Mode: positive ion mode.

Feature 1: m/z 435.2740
193.0132[100.0] [C9H5O5+]; 305.1380[70.4] [C17H21O5+ loss of C8H18O]; 306.1407[14.4]; 57.0704[7.6] [C4H9+]; 71.0861[7.0] [C5H11+]; 113.1322[4.6] [C8H17+]
421.6681[4.2]; 91.9129[4.1]; 321.0399[3.9]; 162.9794[3.5]; 130.9843[3.4]; 78.9666[3.1]
Assignment: Likely formula C25H38O6 ([M+H]+, ion C25H39O6+). (p = 0.97). RT 10.1 min.
Structure candidates for C25H38O6 [M+H]+, most likely first: 2,5-bis(2-ethylhexoxycarbonyl)benzoic acid, CCCCC(CC)COC(=O)c1ccc(C(=O)OCC(CC)CCCC)c(C(=O)O)c1: 0.10; 2,4-Di-(2-ethylhexyl) trimellitate, CCCCC(CC)COC(=O)c1ccc(C(=O)O)c(C(=O)OCC(CC)CCCC)c1: 0.06; 3,4-bis(2-ethylhexoxycarbonyl)benzoic acid, CCCCC(CC)COC(=O)c1ccc(C(=O)O)cc1C(=O)OCC(CC)CCCC: 0.06; 2,5-bis(octoxycarbonyl)benzoic acid, CCCCCCCCOC(=O)c1ccc(C(=O)OCCCCCCCC)c(C(=O)O)c1: 0.04; none of these: 0.74

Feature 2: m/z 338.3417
338.3405[100.0] [C22H44NO+ precursor]; 83.0856[69.7] [C6H11+]; 97.1012[69.0] [C7H13+]; 69.0703[63.4] [C5H9+]; 57.0703[57.2] [C4H9+]; 95.0856[41.7] [C7H11+]
321.3155[41.1] [C22H41O+ loss of NH3]; 121.1012[38.0] [C9H13+]; 81.0700[32.9] [C6H9+]; 71.0860[31.4] [C5H11+]; 114.0913[29.0] [C6H12NO+]; 135.1173[28.9] [C10H15+]
109.1013[27.9] [C8H13+]; 303.3057[27.6] [C22H39+ loss of H2O + NH3]; 111.1170[25.4] [C8H15+]; 100.0760[25.0] [C5H10NO+]; 85.1014[23.9] [C6H13+]; 125.0962[21.7] [C8H13O+]
Assignment: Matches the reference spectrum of FA 22:1 amide: C22H43NO, ion [M+H]+. RT 8.3 min.

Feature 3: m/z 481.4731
226.2165[100.0] [C14H28NO+]; 282.2787[78.8] [C18H36NO+ loss of C12H25NO]; 225.2326[27.1] [C14H29N2+]; 281.2945[27.0] [C18H37N2+]; 481.4757[8.3] [C30H61N2O2+ precursor]; 299.3065[7.9] [C18H39N2O+ loss of C12H22O]
457.7111[7.6]; 247.8828[6.7]; 55.0137[5.4]
Assignment: Likely formula C30H60N2O2 ([M+H]+, ion C30H61N2O2+). (p = 0.94). RT 9.7 min.
Structure candidates for C30H60N2O2 [M+H]+, most likely first: CCCCCCCCCCCCCCCC(=O)NCCNC(=O)CCCCCCCCCCC (in silico): 0.18; none of these: 0.82

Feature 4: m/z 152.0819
152.0821[100.0] [C7H10N3O+ precursor]; 110.0714[61.9] [C5H8N3+ loss of C2H2O]; 88.0044[43.3]; 124.0869[36.0] [C6H10N3+ loss of CO]; 111.0552[19.6] [C5H7N2O+ loss of C2H3N]; 97.0097[18.8]
109.0762[15.6] [C6H9N2+ loss of HNCO]; 135.0558[14.1] [C7H7N2O+ loss of NH3]; 111.0667[13.8]; 89.0021[7.3]; 111.0204[7.3]; 100.0139[7.2]
134.0713[6.7] [C7H8N3+ loss of H2O]; 135.0918[6.5]; 115.9643[6.3]; 83.0608[6.1] [C4H7N2+ loss of C3H3NO]; 125.0826[5.1]; 125.0714[5.1] [C6H9N2O+ loss of HCN]
Assignment: The ion is C7H10N3O+. (p = 0.98). RT 9.4 min.

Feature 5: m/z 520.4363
177.0548[100.0] [C10H9O3+]; 57.0704[17.3] [C4H9+]; 149.0605[10.8] [C9H9O2+]; 195.0645[6.0] [C10H11O4+]; 233.1179[5.0] [C14H17O3+]; 71.0861[4.3] [C5H11+]
135.0442[3.7]; 205.1224[3.2]; 259.7117[3.0]
Assignment: Likely formula C32H54O4 ([M+NH4]+, ion C32H58NO4+). (p = 0.98). RT 10.0 min.

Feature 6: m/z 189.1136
189.1139[100.0] [C10H13N4+ precursor]; 148.0869[20.5] [C8H10N3+ loss of C2H3N]; 172.0873[17.8] [C10H10N3+ loss of NH3]; 149.0233[16.8]; 107.0603[4.8] [C6H7N2+ loss of C4H6N2]; 147.0927[3.5] [C9H11N2+ loss of CH2N2]
121.0850[3.3]; 68.9570[2.9]
Assignment: The ion is C10H13N4+. (p = 0.92). RT 8.6 min.

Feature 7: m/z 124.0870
124.0871[100.0] [C6H10N3+ precursor]; 83.0606[5.9] [C4H7N2+ loss of C2H3N]; 107.0604[3.7] [C6H7N2+ loss of NH3]; 116.9719[3.0]; 84.0556[1.7] [C3H6N3+ loss of C3H4]
Assignment: The ion is C6H10N3+. (p = 1.00). RT 10.9 min.

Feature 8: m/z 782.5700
184.0735[100.0]; 146.9819[14.5] [C2H5NaO4P+]; 86.0967[12.8] [C5H12N+]; 125.0003[4.0]
Assignment: The ion is C42H82NNaO8P+. Class: Glycerophospholipids. (p = 0.95). RT 8.3 min.

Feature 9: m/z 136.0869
136.0868[100.0] [C7H10N3+ precursor]; 109.0762[40.7] [C6H9N2+ loss of HCN]; 94.8996[26.2]; 95.0606[11.9] [C5H7N2+ loss of C2H3N]; 96.0683[10.7]; 119.0607[4.3] [C7H7N2+ loss of NH3]
70.9423[3.8]; 91.0540[3.6]; 107.0858[3.6]; 95.0855[3.4]; 96.0443[3.4]; 112.0191[3.0]
76.9333[2.9]; 107.9037[2.9]; 78.0412[2.8]; 112.9117[2.8]; 118.9677[2.8]
Assignment: The ion is C7H10N3+. (p = 1.00). RT 8.3 min.

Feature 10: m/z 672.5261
89.0598[100.0] [C4H9O2+]; 133.0860[63.7] [C6H13O3+]; 177.1123[16.2] [C8H17O4+]; 87.0442[5.9] [C4H7O2+]; 459.2821[4.8] [C20H43O11+]
Assignment: Likely formula C34H70O11 ([M+NH4]+, ion C34H74NO11+). Class: Organooxygen compounds. (p = 0.92). RT 7.7 min.
Structure candidates for C34H70O11 [M+NH4]+, most likely first: CCCCCCCCCCCCCCOCCOCCOCCOCCOCCOCCOCCOCCOCCOCCO: 0.28; CCCCCCCCCCCCC(C)OCCOCCOCCOCCOCCOCCOCCOCCOCCOCCO (in silico): 0.05; none of these: 0.67

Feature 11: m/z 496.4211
89.0598[100.0]; 133.0860[57.8]; 283.1750[43.5] [C12H27O7+]; 177.1124[16.9]; 195.1232[3.8]; 239.1488[3.3]
Assignment: Likely formula C26H54O7 ([M+NH4]+, ion C26H58NO7+). Class: Organooxygen compounds. (p = 0.92). RT 7.8 min.
Structure candidates for C26H54O7 [M+NH4]+, most likely first: 3,6,9,12,15,18-Hexaoxadotriacontan-1-ol, CCCCCCCCCCCCCCOCCOCCOCCOCCOCCOCCO: 0.30; CCCCCCCCCCCCC(C)OCCOCCOCCOCCOCCOCCO (in silico): 0.07; none of these: 0.63

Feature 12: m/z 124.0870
124.0870[100.0] [C6H10N3+ precursor]; 83.0605[5.6] [C4H7N2+ loss of C2H3N]; 107.0604[3.7] [C6H7N2+ loss of NH3]; 84.0445[3.7]; 116.9719[1.4]; 84.0556[1.4] [C3H6N3+ loss of C3H4]
82.0652[0.5] [C5H8N+ loss of CH2N2]
Assignment: The ion is C6H10N3+. (p = 1.00). RT 9.4 min.

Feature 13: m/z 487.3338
375.2084[100.0] [C22H32O3P+ loss of C8H16]; 319.1463[45.2] [C18H24O3P+ loss of C12H24]; 431.2710[34.4] [C26H40O3P+ loss of C4H8]; 263.0834[29.1] [C14H16O3P+]; 375.2511[5.9]; 376.2134[5.4]
205.0104[4.2]; 57.0704[4.2] [C4H9+]; 395.1571[4.0]; 383.2003[4.0]; 75.9000[3.6]
Assignment: Likely formula C30H47O3P ([M+H]+, ion C30H48O3P+). (p = 0.98). RT 9.2 min.
Structure candidates for C30H47O3P [M+H]+, most likely first: CCP(=O)(Oc1ccc(C(C)(C)C)cc1C(C)(C)C)Oc1ccc(C(C)(C)C)cc1C(C)(C)C (in silico): 0.08; bis(2,4-ditert-butyl-6-methylphenyl) hydrogen phosphite, Cc1cc(C(C)(C)C)cc(C(C)(C)C)c1OP(O)Oc1c(C)cc(C(C)(C)C)cc1C(C)(C)C: 0.06; bis(2,4-ditert-butylphenyl) ethyl phosphite, CCOP(Oc1ccc(C(C)(C)C)cc1C(C)(C)C)Oc1ccc(C(C)(C)C)cc1C(C)(C)C: 0.04; bis(2,6-ditert-butyl-4-methylphenyl) hydrogen phosphite, Cc1cc(C(C)(C)C)c(OP(O)Oc2c(C(C)(C)C)cc(C)cc2C(C)(C)C)c(C(C)(C)C)c1: 0.04; none of these: 0.78

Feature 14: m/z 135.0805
135.0806[100.0] [C9H11O+ precursor]; 107.0857[62.1] [C8H11+ loss of CO]; 91.0542[49.6] [C7H7+ loss of C2H4O]; 109.0761[47.6]; 79.0544[39.7] [C6H7+ loss of C3H4O]; 94.8997[31.0]
91.0007[29.6]; 115.0543[23.0]; 117.0699[20.8] [C9H9+ loss of H2O]; 105.0701[18.3] [C8H9+ loss of CH2O]; 95.0606[16.7]; 69.0338[14.8] [C4H5O+ loss of C5H6]
96.0685[9.3]; 93.0703[8.5] [C7H9+ loss of C2H2O]; 107.0488[7.5] [C7H7O+ loss of C2H4]; 100.0058[7.3]; 55.0184[5.7] [C3H3O+ loss of C6H8]; 107.0602[5.2]
Assignment: The ion is C9H11O+. (p = 1.00). RT 8.5 min.

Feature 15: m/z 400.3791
311.2941[100.0] [C20H39O2+ loss of C4H11NO]; 400.3772[27.3] [C24H50NO3+ precursor]; 117.9596[15.0]; 312.3004[13.1]; 119.0178[4.3]; 379.8735[4.1]
314.8767[3.9]; 123.0718[3.8]; 78.0318[3.7]
Assignment: The ion is C24H50NO3+. (p = 0.99). RT 7.6 min.
Structure candidates for C24H50NO3 [M]+, most likely first: 2-hydroxyethyl-dimethyl-(2-octadecanoyloxyethyl)azanium, CCCCCCCCCCCCCCCCCC(=O)OCC[N+](C)(C)CCO: 0.40; none of these: 0.60

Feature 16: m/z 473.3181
361.1931[100.0] [C21H30O3P+ loss of C8H16]; 305.1299[51.0] [C17H22O3P+ loss of C12H24]; 417.2556[30.3] [C25H38O3P+ loss of C4H8]; 249.0675[28.6] [C13H14O3P+]; 362.1968[11.8]; 57.0705[8.0] [C4H9+]
306.1333[5.2]; 473.3190[5.1] [C29H46O3P+ precursor]; 418.2575[4.9]
Assignment: Likely formula C29H45O3P ([M+H]+, ion C29H46O3P+). (p = 0.94). RT 9.1 min.
Structure candidates for C29H45O3P [M+H]+, most likely first: CC(C)(C)c1ccc(OP(C)(=O)Oc2ccc(C(C)(C)C)cc2C(C)(C)C)c(C(C)(C)C)c1: 0.25; bis(2,4-ditert-butylphenyl) methyl phosphite, COP(Oc1ccc(C(C)(C)C)cc1C(C)(C)C)Oc1ccc(C(C)(C)C)cc1C(C)(C)C: 0.14; Cc1cc(C(C)(C)C)c(OP(O)Oc2ccc(C(C)(C)C)cc2C(C)(C)C)c(C(C)(C)C)c1: 0.11; none of these: 0.50

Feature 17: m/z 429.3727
165.0911[100.0] [C10H13O2+]; 163.1118[20.9] [C11H15O+]; 57.0703[14.4] [C4H9+]; 71.0858[13.2] [C5H11+]; 429.3747[12.7] [C29H49O2+ precursor]; 191.1068[9.9] [C12H15O2+]
205.1224[8.6] [C13H17O2+]; 177.0914[8.0] [C11H13O2+]; 149.0961[7.5] [C10H13O+]; 85.1012[6.6] [C6H13+]; 81.0703[4.1] [C6H9+]; 175.1125[3.3]
109.1014[3.2]; 219.1384[3.1]; 95.0856[3.1]; 201.1264[3.0]
Assignment: The ion is C29H49O2+. Class: Prenol lipids. (p = 0.99). RT 9.6 min.

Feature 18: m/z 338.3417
338.3427[100.0] [C22H44NO+ precursor]; 69.0703[69.7] [C5H9+]; 83.0858[69.6] [C6H11+]; 97.1012[59.5] [C7H13+]; 95.0856[47.9] [C7H11+]; 57.0704[40.4] [C4H9+]
81.0701[40.1] [C6H9+]; 121.1013[33.2] [C9H13+]; 111.1168[33.1] [C8H15+]; 135.1169[32.7] [C10H15+]; 109.1010[32.4] [C8H13+]; 321.3159[31.0] [C22H41O+ loss of NH3]
303.3044[29.1] [C22H39+ loss of H2O + NH3]; 71.0859[27.9] [C5H11+]; 114.0913[22.9] [C6H12NO+]; 111.0805[20.9] [C7H11O+]; 107.0857[18.9] [C8H11+]; 149.1331[17.9] [C11H17+ loss of C11H27NO]
Assignment: FA 22:1 amide, C22H43NO, [M+H]+ (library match). The chain is known only by its carbons and double bonds. RT 7.6 min.

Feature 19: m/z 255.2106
255.2109[100.0] [C19H27+ precursor]; 185.1327[33.9] [C14H17+ loss of C5H10]; 199.1484[29.7] [C15H19+ loss of C4H8]; 171.1171[25.0] [C13H15+ loss of C6H12]; 157.1015[19.3] [C12H13+ loss of C7H14]; 69.0702[14.0] [C5H9+ loss of C14H18]
175.1484[13.4] [C13H19+ loss of C6H8]; 173.1327[11.7] [C13H17+ loss of C6H10]; 213.1640[8.8] [C16H21+ loss of C3H6]; 159.1171[8.3] [C12H15+ loss of C7H12]; 107.0857[8.2] [C8H11+ loss of C11H16]; 81.0702[7.4] [C6H9+ loss of C13H18]
161.1329[7.0] [C12H17+ loss of C7H10]; 95.0859[6.8] [C7H11+ loss of C12H16]; 133.1013[6.4] [C10H13+ loss of C9H14]; 109.1013[5.9] [C8H13+ loss of C11H14]; 119.0858[5.9] [C9H11+ loss of C10H16]; 121.1013[5.3] [C9H13+ loss of C10H14]
Assignment: The ion is C19H27+. (p = 0.99). RT 7.8 min.

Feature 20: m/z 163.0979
163.0980[100.0] [C8H11N4+ precursor]; 122.0717[10.5] [C6H8N3+ loss of C2H3N]; 148.1840[6.0]; 136.0875[5.1] [C7H10N3+ loss of HCN]; 63.9227[4.6]; 51.0495[3.9]
Assignment: The ion is C8H11N4+. (p = 0.96). RT 10.7 min.

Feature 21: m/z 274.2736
274.2742[100.0] [C16H36NO2+ precursor]; 88.0760[9.7] [C4H10NO+ loss of C12H26O]; 256.2627[5.2]; 106.0861[3.7] [C4H12NO2+ loss of C12H24]; 91.9126[3.6]; 70.0656[2.6] [C4H8N+]
103.8486[2.5]; 208.2138[2.4]; 98.1136[2.3]
Assignment: The ion is C16H36NO2+. (p = 0.99). RT 7.7 min.
Structure candidates, most likely first: Palmitic acid, CCCCCCCCCCCCCCCC(=O)O as [M+NH4]+: 0.30; Lauryldiethanolamine, CCCCCCCCCCCCN(CCO)CCO as [M+H]+: 0.28; none of these: 0.42

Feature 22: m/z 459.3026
347.1773[100.0] [C20H28O3P+ loss of C8H16]; 291.1142[61.7] [C16H20O3P+ loss of C12H24]; 235.0520[51.3] [C12H12O3P+]; 57.0704[20.9] [C4H9+]; 403.2395[13.7] [C24H36O3P+ loss of C4H8]; 348.1809[9.6]
292.1183[5.4]
Assignment: Likely formula C28H43O3P ([M+H]+, ion C28H44O3P+). (p = 0.91). RT 9.1 min.
Structure candidates for C28H43O3P [M+H]+, most likely first: bis(2,4-ditert-butylphenyl) hydrogen phosphite, CC(C)(C)c1ccc(OP(O)Oc2ccc(C(C)(C)C)cc2C(C)(C)C)c(C(C)(C)C)c1: 0.49; bis(3,5-ditert-butylphenyl) hydrogen phosphite, CC(C)(C)c1cc(OP(O)Oc2cc(C(C)(C)C)cc(C(C)(C)C)c2)cc(C(C)(C)C)c1: 0.03; bis(3,4-ditert-butylphenyl) hydrogen phosphite, CC(C)(C)c1ccc(OP(O)Oc2ccc(C(C)(C)C)c(C(C)(C)C)c2)cc1C(C)(C)C: 0.03; none of these: 0.45

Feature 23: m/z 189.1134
189.1141[100.0] [C10H13N4+ precursor]; 172.0870[22.9] [C10H10N3+ loss of NH3]; 148.0870[17.8] [C8H10N3+ loss of C2H3N]; 156.9705[7.6]; 149.0234[6.2]; 149.0825[4.6] [C7H9N4+ loss of C3H4]
163.1731[4.1]; 90.9234[4.0]; 70.0153[3.6]
Assignment: The ion is C10H13N4+. (p = 1.00). RT 8.1 min.

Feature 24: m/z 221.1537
221.1538[100.0] [C14H21O2+ precursor]; 161.1325[43.9] [C12H17+ loss of C2H4O2]; 203.1434[29.8] [C14H19O+ loss of H2O]; 156.9694[25.7]; 185.1324[17.7] [C14H17+ loss of 2 H2O]; 119.0858[16.1] [C9H11+ loss of C5H10O2]
93.0698[15.9] [C7H9+ loss of C7H12O2]; 138.9593[14.8]; 175.1475[13.5] [C13H19+ loss of CH2O2]; 121.1010[13.0] [C9H13+ loss of C5H8O2]; 107.0854[10.4] [C8H11+ loss of C6H10O2]; 81.0700[9.1] [C6H9+ loss of C8H12O2]
105.0701[8.2] [C8H9+ loss of C6H12O2]; 113.9637[4.2]; 95.0856[3.8] [C7H11+ loss of C7H10O2]; 159.1174[3.7] [C12H15+ loss of C2H6O2]; 79.0543[3.5] [C6H7+ loss of C8H14O2]; 143.0857[3.3] [C11H11+ loss of C3H10O2]
Assignment: The ion is C14H21O2+. (p = 1.00). RT 7.8 min.

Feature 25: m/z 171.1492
89.0710[100.0] [C3H9N2O+ loss of C6H10]; 116.9720[96.5]; 171.1493[92.7] [C9H19N2O+ precursor]; 72.0447[56.5] [C3H6NO+ loss of C6H13N]; 139.9877[21.8]; 83.0858[14.8] [C6H11+ loss of C3H8N2O]
121.9567[14.7]; 148.9773[14.2]; 148.9618[11.2]; 130.9670[9.9]; 98.9618[4.5]; 122.9649[3.9]
89.9397[3.8]; 91.9124[3.6]; 130.9331[3.6]
Assignment: Likely formula C9H18N2O ([M+H]+, ion C9H19N2O+). (p = 0.93). RT 8.2 min.
Structure candidates for C9H18N2O [M+H]+, most likely first: 3-Cyclohexyl-1,1-dimethylurea, CN(C)C(=O)NC1CCCCC1: 0.34; 1-Cyclohexyl-3-ethylurea, CCNC(=O)NC1CCCCC1: 0.04; none of these: 0.62

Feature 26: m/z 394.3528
89.0598[100.0]; 195.1228[82.5] [C8H19O5+ loss of C13H29N]; 133.0860[45.5]; 151.0970[8.9] [C6H15O4+]; 107.0704[8.0] [C4H11O3+]; 177.1119[6.1]
Assignment: Likely formula C21H44O5 ([M+NH4]+, ion C21H48NO5+). (p = 0.98). RT 7.4 min.
Structure candidates for C21H44O5 [M+NH4]+, most likely first: 2-[2-[2-(2-tridecoxyethoxy)ethoxy]ethoxy]ethanol, CCCCCCCCCCCCCOCCOCCOCCOCCO: 0.13; 2-[2-[2-(2-tridecan-7-yloxyethoxy)ethoxy]ethoxy]ethanol, CCCCCCC(CCCCCC)OCCOCCOCCOCCO: 0.06; CCCCCCCCCCCC(C)OCCOCCOCCOCCO (in silico): 0.04; none of these: 0.77

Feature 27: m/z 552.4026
104.1070[100.0] [C5H14NO+]; 184.0736[90.1] [C5H15NO4P+]; 86.0967[9.6] [C5H12N+]; 92.9805[6.6]; 65.9863[5.6]
Assignment: LPC 20:0, C28H58NO7P, [M+H]+; lysophosphatidylcholine by its class-specific fragments. RT 7.5 min.

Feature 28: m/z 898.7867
95.0856[100.0] [C7H11+]; 81.0701[99.8] [C6H9+]; 67.0546[58.4] [C5H7+]; 109.1013[44.2] [C8H13+]; 601.5181[42.4] [C39H69O4+]; 69.0703[29.0] [C5H9+]
55.0548[28.5] [C4H7+]; 93.0700[28.2] [C7H9+]; 135.1169[24.8] [C10H15+]; 107.0855[23.9] [C8H11+]; 83.0857[23.0] [C6H11+]; 123.1168[14.5] [C9H15+]
121.1014[14.5] [C9H13+]; 133.1019[12.7] [C10H13+]; 79.0544[11.9] [C6H7+]; 599.5059[10.7] [C39H67O4+]; 57.0705[10.4] [C4H9+]; 97.1015[9.4] [C7H13+]
Assignment: triacylglycerol; TG 54:5; C57H100O6; [M+NH4]+. Sum composition; the individual chains are not resolved. RT 10.2 min.

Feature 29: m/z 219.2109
219.2104[100.0] [C16H27+ precursor]; 135.1169[56.3] [C10H15+ loss of C6H12]; 121.1013[49.0] [C9H13+ loss of C7H14]; 149.1324[39.5] [C11H17+ loss of C5H10]; 93.0701[39.3] [C7H9+ loss of C9H18]; 107.0855[32.1] [C8H11+ loss of C8H16]
163.1487[28.7] [C12H19+ loss of C4H8]; 81.0701[28.1] [C6H9+ loss of C10H18]; 95.0857[23.9] [C7H11+ loss of C9H16]; 109.1010[18.9] [C8H13+ loss of C8H14]; 123.1166[8.4] [C9H15+ loss of C7H12]; 177.1638[8.0] [C13H21+ loss of C3H6]
83.0856[7.6] [C6H11+ loss of C10H16]; 154.9751[6.8]; 79.0546[6.6] [C6H7+ loss of C10H20]; 69.0705[6.0] [C5H9+ loss of C11H18]; 55.0548[5.5] [C4H7+ loss of C12H20]; 67.0549[4.8] [C5H7+ loss of C11H20]
Assignment: The ion is C16H27+. (p = 1.00). RT 7.7 min.

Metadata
Sample origin: Mus musculus
Acquired on: Q Exactive
Preparation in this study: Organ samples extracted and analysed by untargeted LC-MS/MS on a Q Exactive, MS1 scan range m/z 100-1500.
Sex: female
Material: lung
Title: ABX 3D Mouse Plates 22-28
